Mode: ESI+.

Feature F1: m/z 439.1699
151.039 49 C8H7O3+
178.049 32
179.033 269 C9H7O4+
194.044 67 C9H8NO4+
196.060 242 C9H10NO4+
206.079 30
208.060 271 C10H10NO4+
230.080 34
234.075 885 C12H12NO4+
235.078 103
264.123 615 C14H18NO4+
265.126 85
280.081 999 C13H14NO6+
281.084 116
292.117 368 C15H18NO5+
293.120 71
308.076 502 C14H14NO7+
308.111 36
309.079 64
406.196 56
437.154 41
439.170 39 C20H27N2O9+ precursor
What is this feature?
Likely formula C20H26N2O9 ([M+H]+, ion C20H27N2O9+). Eluted at 2.7 min.

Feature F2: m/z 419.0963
149.022 333 C8H5O3+
181.066 205
194.043 283
197.060 177
225.055 190 C14H9O3+
227.069 228 C14H11O3+
281.043 459 C16H9O5+
283.059 808 C16H11O5+
285.075 180 C16H13O5+
309.038 244 C17H9O6+
313.072 251
315.086 324 C17H15O6+
341.065 280 C18H13O7+
343.081 857 C18H15O7+
357.060 388 C18H13O8+
369.058 236 C19H13O8+
373.091 999 C19H17O8+
374.095 210
375.107 576 C19H19O8+
401.087 786
402.090 234
419.095 229 C20H19O10+ precursor
Annotation?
Ion formula C20H19O10+; adduct and structure open. Eluted at 2.9 min.

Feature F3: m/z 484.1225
139.039 226 C7H7O3+
167.034 755 C8H7O4+
195.028 918 C9H7O5+
258.076 466 C14H12NO4+
282.113 193
290.102 338 C15H16NO5+
292.096 201 C18H14NO3+
309.076 161
321.072 136
323.078 392 C18H13NO5+•
336.086 182 C19H14NO5+
338.101 361 C19H16NO5+
364.081 230 C20H14NO6+
366.096 812 C20H16NO6+
367.098 194
384.106 149 C20H18NO7+
434.085 376 C23H16NO8+
438.117 158 C23H20NO8+
452.096 335 C23H18NO9+
466.112 999 C24H20NO9+
467.115 360
484.123 247 C24H22NO10+ precursor
Annotation?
Likely formula C24H21NO10 ([M+H]+, ion C24H22NO10+). Eluted at 3.0 min.

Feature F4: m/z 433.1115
225.054 43 C14H9O3+
239.072 43
253.048 76 C15H9O4+
270.052 89
271.058 60 C15H11O5+
281.044 120 C16H9O5+
283.058 52 C16H11O5+
285.075 80 C16H13O5+
298.047 92
299.052 65
309.039 100
313.069 113 C17H13O6+
314.076 70
337.034 46
341.064 110 C18H13O7+
343.041 49
369.059 201 C19H13O8+
373.090 353 C19H17O8+
374.092 45
401.086 999 C20H17O9+
402.088 170
433.111 530 C21H21O10+ precursor
What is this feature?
Ion formula C21H21O10+; adduct and structure open. Eluted at 3.7 min.

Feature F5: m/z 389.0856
98.984 26
121.027 59 C7H5O2+
128.062 38
129.069 66 C10H9+
149.023 891 C8H5O3+
150.027 31
157.064 84 C11H9O+
167.034 87 C8H7O4+
185.060 82 C12H9O2+
186.064 24
213.054 125 C13H9O3+
214.058 30
241.049 84 C14H9O4+
269.043 122 C15H9O5+
297.039 49 C16H9O6+
325.033 143 C17H9O7+
329.064 44 C17H13O7+
357.059 999 C18H13O8+
358.064 114
359.066 30
386.238 34
389.087 59 C19H17O9+ precursor
What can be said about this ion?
Likely formula C19H16O9 ([M+H]+, ion C19H17O9+). Eluted at 4.7 min.

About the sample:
Source given for the study: culture-fungus
Acquired on: maXis
Preparation in this study: Rice solid-medium fermentation, methanol extraction, vacuum liquid chromatography with hexane-dichloromethane-methanol gradient; LC-MS on maXis QTOF.
Run details: medium: rice; material: fungal culture extract on rice medium; method: maXis QTOF LC-MS
Study: Deep Sea Marine Fungus VLC Fractions
